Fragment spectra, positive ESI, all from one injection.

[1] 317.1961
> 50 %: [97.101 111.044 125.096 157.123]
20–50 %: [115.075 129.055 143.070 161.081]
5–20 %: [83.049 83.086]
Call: Ion C16H29O6+, likely [M+H]+ of C16H28O6; structure open. Eluted at 9.9 min.
Fragment ions: 83.049 C5H7O+; 83.086 C6H11+; 97.101 C7H13+; 111.044 C6H7O2+; 115.075 C6H11O2+; 125.096 C8H13O+ (loss of C8H16O5); 129.055 C6H9O3+ (loss of C10H20O3); 143.070 C7H11O3+ (loss of C9H18O3); 157.123 C9H17O2+ (loss of C7H12O4); 161.081 C7H13O4+ (loss of C9H16O2)

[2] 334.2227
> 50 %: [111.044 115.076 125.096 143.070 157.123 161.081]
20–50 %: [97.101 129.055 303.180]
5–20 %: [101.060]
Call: Ion formula C16H32NO6+; adduct and structure open. Class: Fatty Acyls. Eluted at 9.9 min.
Fragment ions: 97.101 C7H13+; 101.060 C5H9O2+; 111.044 C6H7O2+; 115.076 C6H11O2+; 125.096 C8H13O+; 129.055 C6H9O3+; 143.070 C7H11O3+ (loss of C9H21NO3); 157.123 C9H17O2+ (loss of C7H15NO4); 161.081 C7H13O4+ (loss of C9H19NO2); 303.180 C15H27O6+ (loss of CH5N)

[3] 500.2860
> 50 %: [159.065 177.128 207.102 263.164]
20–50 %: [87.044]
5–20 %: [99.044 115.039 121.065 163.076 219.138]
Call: Ion C25H42NO9+, likely [M+NH4]+ of C25H38O9; structure open. Eluted at 9.9 min.
Fragment ions: 87.044 C4H7O2+; 99.044 C5H7O2+; 115.039 C5H7O3+; 121.065 C8H9O+; 159.065 C7H11O4+; 163.076 C10H11O2+; 177.128 C12H17O+; 207.102 C12H15O3+; 219.138 C14H19O2+; 263.164 C16H23O3+

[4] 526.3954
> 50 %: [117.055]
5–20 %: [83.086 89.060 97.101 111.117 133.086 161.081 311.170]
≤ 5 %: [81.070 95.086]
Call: Ion C26H56NO9+, likely [M+NH4]+ of C26H52O9; structure open. Eluted at 10.0 min.
Fragment ions: 83.086 C6H11+; 89.060 C4H9O2+; 95.086 C7H11+; 97.101 C7H13+; 111.117 C8H15+; 117.055 C5H9O3+; 133.086 C6H13O3+; 161.081 C7H13O4+; 311.170 C13H27O8+

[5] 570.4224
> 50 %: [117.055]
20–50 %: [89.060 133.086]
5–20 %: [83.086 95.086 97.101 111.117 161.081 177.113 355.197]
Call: Ion C28H60NO10+, likely [M+NH4]+ of C28H56O10; structure open. Eluted at 10.2 min.
Fragment ions: 83.086 C6H11+; 89.060 C4H9O2+; 95.086 C7H11+; 97.101 C7H13+; 111.117 C8H15+; 117.055 C5H9O3+; 133.086 C6H13O3+; 161.081 C7H13O4+; 177.113 C8H17O4+; 355.197 C15H31O9+

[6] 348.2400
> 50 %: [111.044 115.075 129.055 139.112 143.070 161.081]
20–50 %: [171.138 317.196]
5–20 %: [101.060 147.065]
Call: Ion C17H34NO6+, likely [M+NH4]+ of C17H30O6; structure open. Class: Fatty Acyls. Eluted at 10.2 min.
Fragment ions: 101.060 C5H9O2+; 111.044 C6H7O2+; 115.075 C6H11O2+; 129.055 C6H9O3+; 139.112 C9H15O+; 143.070 C7H11O3+; 147.065 C6H11O4+; 161.081 C7H13O4+ (loss of C10H21NO2); 171.138 C10H19O2+ (loss of C7H15NO4); 317.196 C16H29O6+ (loss of CH5N)

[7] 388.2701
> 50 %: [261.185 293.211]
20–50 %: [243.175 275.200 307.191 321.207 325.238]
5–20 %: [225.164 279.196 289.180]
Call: Ion formula C20H38NO6+; adduct and structure open. Eluted at 10.2 min.
Fragment ions: 225.164 C17H21+ (loss of C3H17NO6); 243.175 C17H23O+ (loss of C3H15NO5); 261.185 C17H25O2+ (loss of C3H13NO4); 275.200 C18H27O2+ (loss of C2H11NO4); 279.196 C17H27O3+ (loss of C3H11NO3); 289.180 C18H25O3+ (loss of C2H13NO3); 293.211 C18H29O3+ (loss of C2H9NO3); 307.191 C18H27O4+ (loss of C2H11NO2); 321.207 C19H29O4+ (loss of CH9NO2); 325.238 C19H33O4+ (loss of CH5NO2)

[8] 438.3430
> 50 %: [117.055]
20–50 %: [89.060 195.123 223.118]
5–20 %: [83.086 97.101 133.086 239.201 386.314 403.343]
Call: Ion C22H48NO7+, likely [M+NH4]+ of C22H44O7; structure open. Eluted at 10.2 min.
Fragment ions: 83.086 C6H11+; 89.060 C4H9O2+; 97.101 C7H13+; 117.055 C5H9O3+; 133.086 C6H13O3+; 195.123 C8H19O5+; 223.118 C9H19O6+; 239.201 C15H27O2+ (loss of C7H21NO5)

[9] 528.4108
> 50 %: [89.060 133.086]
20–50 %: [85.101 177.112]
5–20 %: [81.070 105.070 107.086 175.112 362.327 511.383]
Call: Ion C26H58NO9+, likely [M+NH4]+ of C26H54O9; structure open. Class: Organooxygen compounds. Eluted at 10.3 min.
Candidates for C26H54O9 [M+NH4]+, with the chance of each: CCCCCCCCCCOCCOCCOCCOCCOCCOCCOCCOCCO 46%; CC(C)CCCCCCCOCCOCCOCCOCCOCCOCCOCCOCCO 5%; other 49%
Fragment ions: 81.070 C6H9+; 85.101 C6H13+; 89.060 C4H9O2+; 105.070 C8H9+; 107.086 C8H11+; 133.086 C6H13O3+; 175.112 C12H15O+; 177.112 C8H17O4+; 362.327 C20H44NO4+ (loss of C6H14O5)

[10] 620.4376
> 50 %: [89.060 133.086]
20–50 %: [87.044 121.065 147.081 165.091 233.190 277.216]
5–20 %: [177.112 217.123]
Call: Ion C32H62NO10+, likely [M+NH4]+ of C32H58O10; structure open. Eluted at 10.4 min.
Candidates for C32H58O10 [M+NH4]+, with the chance of each: Igepal CA, CC(C)(C)CC(C)(C)c1ccc(OCCOCCOCCOCCOCCOCCOCCOCCOCCO)cc1 48%; CCCCCCCCc1ccc(OCCOCCOCCOCCOCCOCCOCCOCCOCCO)cc1 10%; other 42%
Fragment ions: 87.044 C4H7O2+; 89.060 C4H9O2+; 121.065 C8H9O+; 133.086 C6H13O3+; 147.081 C10H11O+; 165.091 C10H13O2+; 177.112 C8H17O4+; 217.123 C14H17O2+; 233.190 C16H25O+; 277.216 C18H29O2+

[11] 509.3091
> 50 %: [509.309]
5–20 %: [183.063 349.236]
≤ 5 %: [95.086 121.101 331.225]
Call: Ion C26H46NaO8+, likely [M+Na]+ of C26H46O8; structure open. Eluted at 10.5 min.
Fragment ions: 183.063 C7H12NaO4+; 331.225 C19H32NaO3+ (loss of C7H14O5); 349.236 C19H34NaO4+ (loss of C7H12O4); 509.309 precursor

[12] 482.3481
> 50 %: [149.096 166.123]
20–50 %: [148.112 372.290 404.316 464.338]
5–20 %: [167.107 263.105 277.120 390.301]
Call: Ion formula C27H48NO6+; adduct and structure open. Eluted at 10.5 min.
Fragment ions: 148.112 C10H14N+; 149.096 C10H13O+; 166.123 C10H16NO+; 167.107 C10H15O2+; 372.290 C24H38NO2+ (loss of C3H10O4); 390.301 C24H40NO3+ (loss of C3H8O3); 404.316 C25H42NO3+ (loss of C2H6O3); 464.338 C27H46NO5+ (loss of H2O)

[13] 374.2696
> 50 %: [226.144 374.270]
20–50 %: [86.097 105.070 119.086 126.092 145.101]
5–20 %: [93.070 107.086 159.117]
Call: Ion C23H36NO3+, likely [M+H]+ of C23H35NO3; structure open. Eluted at 10.5 min.
Fragment ions: 86.097 C5H12N+; 93.070 C7H9+; 105.070 C8H9+; 107.086 C8H11+; 119.086 C9H11+; 126.092 C7H12NO+; 145.101 C11H13+; 159.117 C12H15+; 226.144 C12H20NO3+ (loss of C11H16); 374.270 precursor

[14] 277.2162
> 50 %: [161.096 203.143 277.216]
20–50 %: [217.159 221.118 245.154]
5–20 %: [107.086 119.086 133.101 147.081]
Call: Ion formula C18H29O2+; adduct and structure open. Eluted at 10.5 min.
Fragment ions: 107.086 C8H11+ (loss of C10H18O2); 119.086 C9H11+ (loss of C9H18O2); 133.101 C10H13+ (loss of C8H16O2); 147.081 C10H11O+ (loss of C8H18O); 161.096 C11H13O+ (loss of C7H16O); 203.143 C14H19O+ (loss of C4H10O); 217.159 C15H21O+ (loss of C3H8O); 277.216 precursor

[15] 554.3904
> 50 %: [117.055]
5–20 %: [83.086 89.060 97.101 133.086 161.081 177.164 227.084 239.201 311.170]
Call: Ion C27H56NO10+, likely [M+NH4]+ of C27H52O10; structure open. Eluted at 10.6 min.
Fragment ions: 83.086 C6H11+; 89.060 C4H9O2+; 97.101 C7H13+; 117.055 C5H9O3+; 133.086 C6H13O3+; 161.081 C7H13O4+; 177.164 C13H21+; 239.201 C15H27O2+; 311.170 C13H27O8+

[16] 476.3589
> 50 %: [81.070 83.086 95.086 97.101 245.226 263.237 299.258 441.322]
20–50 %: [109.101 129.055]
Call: Ion C25H50NO7+, likely [M+NH4]+ of C25H46O7; structure open. Eluted at 10.6 min.
Fragment ions: 81.070 C6H9+; 83.086 C6H11+; 95.086 C7H11+; 97.101 C7H13+; 109.101 C8H13+; 129.055 C6H9O3+; 245.226 C18H29+; 299.258 C18H35O3+ (loss of C7H15NO4); 441.322 C25H45O6+ (loss of H2O + NH3)

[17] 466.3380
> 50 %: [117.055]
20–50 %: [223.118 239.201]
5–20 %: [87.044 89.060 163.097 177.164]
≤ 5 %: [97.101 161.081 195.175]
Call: Ion C23H48NO8+, likely [M+NH4]+ of C23H44O8; structure open. Eluted at 10.6 min.
Fragment ions: 87.044 C4H7O2+; 89.060 C4H9O2+; 117.055 C5H9O3+; 161.081 C7H13O4+; 163.097 C7H15O4+; 177.164 C13H21+; 195.175 C13H23O+; 223.118 C9H19O6+; 239.201 C15H27O2+

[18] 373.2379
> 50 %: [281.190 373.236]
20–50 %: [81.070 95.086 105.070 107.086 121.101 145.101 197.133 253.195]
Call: Level 3: related to the [M+H-H2O]+ ion of Iloprost, CC#CCC(C)C(O)C=CC1C(O)CC2CC(=CCCCC(=O)O)CC21, with +CH2O (+30.0106 Da). (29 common, 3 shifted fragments) Ion formula C23H33O4+. The link is tentative. Eluted at 10.6 min.
Fragment ions: 81.070 C6H9+; 95.086 C7H11+; 105.070 C8H9+; 107.086 C8H11+; 121.101 C9H13+; 145.101 C11H13+; 197.133 C15H17+ (loss of C8H16O4); 373.236 precursor

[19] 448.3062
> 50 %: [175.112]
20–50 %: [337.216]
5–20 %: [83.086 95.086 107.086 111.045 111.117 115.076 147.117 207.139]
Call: Ion formula C26H42NO5+; adduct and structure open. Eluted at 11.0 min.
Fragment ions: 83.086 C6H11+; 95.086 C7H11+; 107.086 C8H11+; 111.045 C6H7O2+; 111.117 C8H15+; 115.076 C6H11O2+; 147.117 C11H15+; 175.112 C12H15O+; 207.139 C13H19O2+; 337.216 C23H29O2+ (loss of C3H13NO3)

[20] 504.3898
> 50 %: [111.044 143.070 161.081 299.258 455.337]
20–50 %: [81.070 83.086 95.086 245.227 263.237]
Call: Ion C27H54NO7+, likely [M+NH4]+ of C27H50O7; structure open. Eluted at 11.0 min.
Fragment ions: 81.070 C6H9+; 83.086 C6H11+; 95.086 C7H11+; 111.044 C6H7O2+; 143.070 C7H11O3+; 161.081 C7H13O4+; 245.227 C18H29+; 263.237 C18H31O+; 299.258 C18H35O3+; 455.337 C26H47O6+ (loss of CH7NO)

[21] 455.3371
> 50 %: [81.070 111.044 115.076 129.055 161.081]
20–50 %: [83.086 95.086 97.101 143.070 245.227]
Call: Ion formula C26H47O6+; adduct and structure open. Class: Fatty Acyls. Eluted at 11.0 min.
Fragment ions: 81.070 C6H9+; 83.086 C6H11+; 95.086 C7H11+; 97.101 C7H13+; 111.044 C6H7O2+; 115.076 C6H11O2+; 129.055 C6H9O3+; 143.070 C7H11O3+; 161.081 C7H13O4+; 245.227 C18H29+

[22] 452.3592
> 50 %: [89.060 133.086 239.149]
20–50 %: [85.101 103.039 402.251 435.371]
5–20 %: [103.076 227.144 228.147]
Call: Ion C23H50NO7+, likely [M+NH4]+ of C23H46O7; structure open. Eluted at 11.0 min.
Fragment ions: 85.101 C6H13+; 89.060 C4H9O2+; 103.039 C4H7O3+; 103.076 C5H11O2+; 133.086 C6H13O3+; 227.144 C16H19O+; 239.149 C10H23O6+

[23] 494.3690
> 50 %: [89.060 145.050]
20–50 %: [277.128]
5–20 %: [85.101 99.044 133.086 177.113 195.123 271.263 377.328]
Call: Ion C25H52NO8+, likely [M+NH4]+ of C25H48O8; structure open. Eluted at 11.1 min.
Candidates for C25H48O8 [M+NH4]+, with the chance of each: CCCCCCCCCCCCCOCCOCCOCCOCCOC(=O)CCC(=O)O (in silico) 22%; other 78%
Fragment ions: 85.101 C6H13+; 89.060 C4H9O2+; 99.044 C5H7O2+; 133.086 C6H13O3+; 145.050 C6H9O4+; 177.113 C8H17O4+; 195.123 C8H19O5+; 271.263 C17H35O2+; 377.328 C21H45O5+ (loss of C4H7NO3)

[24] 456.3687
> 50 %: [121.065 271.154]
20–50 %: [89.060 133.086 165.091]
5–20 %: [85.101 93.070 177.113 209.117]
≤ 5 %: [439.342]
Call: Ion C26H50NO5+, likely [M+NH4]+ of C26H46O5; structure open. Eluted at 11.2 min.
Fragment ions: 85.101 C6H13+; 93.070 C7H9+; 121.065 C8H9O+; 165.091 C10H13O2+; 209.117 C12H17O3+; 271.154 C14H23O5+ (loss of C12H27N); 439.342 C26H47O5+ (loss of NH3)

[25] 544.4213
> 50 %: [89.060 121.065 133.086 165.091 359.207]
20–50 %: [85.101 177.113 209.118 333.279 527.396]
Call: Ion C30H58NO7+, likely [M+NH4]+ of C30H54O7; structure open. Class: Benzene and substituted derivatives. Eluted at 11.2 min.
Fragment ions: 85.101 C6H13+; 121.065 C8H9O+; 165.091 C10H13O2+; 209.118 C12H17O3+; 359.207 C18H31O7+ (loss of C12H27N); 527.396 C30H55O7+ (loss of NH3)

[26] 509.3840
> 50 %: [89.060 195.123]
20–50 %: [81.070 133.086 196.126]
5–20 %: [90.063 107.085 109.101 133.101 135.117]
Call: Ion C30H53O6+, likely [M+H]+ of C30H52O6; structure open. Eluted at 11.2 min.
Fragment ions: 81.070 C6H9+; 107.085 C8H11+; 109.101 C8H13+; 133.101 C10H13+; 135.117 C10H15+; 195.123 C8H19O5+

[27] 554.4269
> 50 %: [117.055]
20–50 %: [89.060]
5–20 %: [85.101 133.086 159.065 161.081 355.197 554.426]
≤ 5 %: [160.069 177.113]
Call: Ion C28H60NO9+, likely [M+NH4]+ of C28H56O9; structure open. Class: Carboxylic acids and derivatives. Eluted at 11.3 min.
Candidates for C28H56O9 [M+NH4]+, with the chance of each: CCCCCCCCCCCCCOCCOCCOCCOCCOCCOCCOCC(=O)OC 29%; CCCCCCCCCCCCCOCCOCCOCCOCCOCCOCCOCCC(=O)O 19%; other 52%
Fragment ions: 85.101 C6H13+; 89.060 C4H9O2+; 117.055 C5H9O3+; 133.086 C6H13O3+; 159.065 C7H11O4+; 161.081 C7H13O4+; 177.113 C8H17O4+; 355.197 C15H31O9+ (loss of C13H29N); 554.426 precursor

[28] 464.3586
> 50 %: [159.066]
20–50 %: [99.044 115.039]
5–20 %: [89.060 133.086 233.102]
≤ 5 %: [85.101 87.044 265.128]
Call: Ion C24H50NO7+, likely [M+NH4]+ of C24H46O7; structure open. Eluted at 11.4 min.
Fragment ions: 87.044 C4H7O2+; 99.044 C5H7O2+; 115.039 C5H7O3+; 159.066 C7H11O4+; 233.102 C10H17O6+

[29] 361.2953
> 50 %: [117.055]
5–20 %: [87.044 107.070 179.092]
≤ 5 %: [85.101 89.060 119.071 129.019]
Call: Ion C20H41O5+, likely [M+H]+ of C20H40O5; structure open. Eluted at 11.4 min.
Candidates for C20H40O5 [M+H]+, with the chance of each: methyl 2-[2-(2-tridecoxyethoxy)ethoxy]acetate, CCCCCCCCCCCCCOCCOCCOCC(=O)OC 30%; other 70%
Fragment ions: 87.044 C4H7O2+; 107.070 C4H11O3+; 117.055 C5H9O3+; 119.071 C5H11O3+; 179.092 C7H15O5+ (loss of C13H26)

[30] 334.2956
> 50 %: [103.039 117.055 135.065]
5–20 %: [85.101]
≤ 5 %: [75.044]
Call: Ion C18H40NO4+, likely [M+NH4]+ of C18H36O4; structure open. Eluted at 11.4 min.
Candidates for C18H36O4 [M+NH4]+, with the chance of each: methyl 2-(2-tridecoxyethoxy)acetate, CCCCCCCCCCCCCOCCOCC(=O)OC 42%; other 58%
Fragment ions: 75.044 C3H7O2+; 85.101 C6H13+; 103.039 C4H7O3+; 117.055 C5H9O3+; 135.065 C5H11O4+ (loss of C13H29N)

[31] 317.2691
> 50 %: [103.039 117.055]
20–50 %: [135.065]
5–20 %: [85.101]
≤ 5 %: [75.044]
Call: Ion C18H37O4+, likely [M+H]+ of C18H36O4; structure open. Eluted at 11.4 min.
Fragment ions: 75.044 C3H7O2+; 85.101 C6H13+; 103.039 C4H7O3+; 117.055 C5H9O3+; 135.065 C5H11O4+ (loss of C13H26)

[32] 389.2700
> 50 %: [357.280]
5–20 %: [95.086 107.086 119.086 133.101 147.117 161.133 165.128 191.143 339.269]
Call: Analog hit: ChenoDeoxyCholic acid | CC(CCC(=O)O)C1CCC2C3C(O)CC4CC(O)CCC4(C)C3CCC12C | [M+H-H2O]+ | delta +13.9793 | +O -H2. (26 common, 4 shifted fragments) Ion formula C24H37O4+. Treat the relationship as a lead only. Eluted at 11.4 min.
Fragment ions: 95.086 C7H11+; 107.086 C8H11+; 119.086 C9H11+; 133.101 C10H13+; 147.117 C11H15+; 161.133 C12H17+

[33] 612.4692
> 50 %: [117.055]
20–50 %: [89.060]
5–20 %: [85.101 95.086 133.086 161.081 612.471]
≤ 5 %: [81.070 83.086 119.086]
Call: Ion C31H66NO10+, likely [M+NH4]+ of C31H62O10; structure open. Class: Carboxylic acids and derivatives. Eluted at 11.5 min.
Candidates for C31H62O10 [M+NH4]+, with the chance of each: CCCCCCCCCCCCCCOCCOCCOCCOCCOCCOCCOCCOCC(=O)OC (in silico) 20%; other 80%
Fragment ions: 83.086 C6H11+; 85.101 C6H13+; 89.060 C4H9O2+; 95.086 C7H11+; 117.055 C5H9O3+; 133.086 C6H13O3+; 161.081 C7H13O4+; 612.471 precursor

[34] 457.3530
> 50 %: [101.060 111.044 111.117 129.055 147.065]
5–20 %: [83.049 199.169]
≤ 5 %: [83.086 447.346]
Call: Ion C26H49O6+, likely [M+H]+ of C26H48O6; structure open. Class: Fatty Acyls. Eluted at 11.7 min.
Fragment ions: 83.049 C5H7O+; 101.060 C5H9O2+; 111.044 C6H7O2+; 111.117 C8H15+; 129.055 C6H9O3+; 147.065 C6H11O4+; 199.169 C12H23O2+

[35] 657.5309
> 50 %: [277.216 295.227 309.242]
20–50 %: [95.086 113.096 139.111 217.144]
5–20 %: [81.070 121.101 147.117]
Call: Best ion formula, uncertain: C38H73O8+. Eluted at 12.1 min.
Fragment ions: 81.070 C6H9+; 95.086 C7H11+; 113.096 C7H13O+; 121.101 C9H13+; 139.111 C9H15O+; 147.117 C11H15+; 217.144 C11H21O4+; 277.216 C18H29O2+; 295.227 C18H31O3+; 309.242 C19H33O3+

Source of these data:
Source given for the study: environmental samples
Acquired on: Q Exactive
Preparation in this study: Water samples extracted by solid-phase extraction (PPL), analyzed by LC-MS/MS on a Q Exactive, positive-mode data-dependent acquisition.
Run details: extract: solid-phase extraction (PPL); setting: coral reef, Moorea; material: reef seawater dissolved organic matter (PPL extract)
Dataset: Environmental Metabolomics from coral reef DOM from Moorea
